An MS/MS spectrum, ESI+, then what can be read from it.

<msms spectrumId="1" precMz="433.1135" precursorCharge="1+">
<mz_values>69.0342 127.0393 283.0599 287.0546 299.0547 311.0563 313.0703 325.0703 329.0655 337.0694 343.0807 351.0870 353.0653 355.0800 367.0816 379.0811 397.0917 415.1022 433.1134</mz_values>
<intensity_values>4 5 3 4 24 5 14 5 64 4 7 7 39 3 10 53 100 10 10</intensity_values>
<ion>"" "" "C16H11O5+ (C5H10O5 lost)" "C15H11O6+ (C6H10O4 lost)" "C16H11O6+ (C5H10O4 lost)" "C17H11O6+ (C4H10O4 lost)" "C17H13O6+ (C4H8O4 lost)" "C18H13O6+ (C3H8O4 lost)" "C17H13O7+ (C4H8O3 lost)" "" "C18H15O7+ (C3H6O3 lost)" "C20H15O6+ (CH6O4 lost)" "C19H13O7+ (C2H8O3 lost)" "" "C20H15O7+ (CH6O3 lost)" "C21H15O7+ (3 H2O lost)" "C21H17O8+ (2 H2O lost)" "C21H19O9+ (H2O lost)" "C21H21O10+ precursor"</ion>
</msms>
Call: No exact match. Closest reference: 2'-Hydroxygenistein 8-C-glucoside, O=c1c(-c2ccc(O)cc2O)coc2c(C3OC(CO)C(O)C(O)C3O)c(O)cc(O)c12 ([M+H]+ 449.1078), shifted by -15.9949 (-O). So [M+H]+ of C21H20O10. The scaffold is a hypothesis. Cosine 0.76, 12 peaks. tR 4.7 min.

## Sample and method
Sample origin: Begonia
Mass spectrometer: Orbitrap Fusion
Setting: botanical garden, adult live plants
Material: leaf
Dataset: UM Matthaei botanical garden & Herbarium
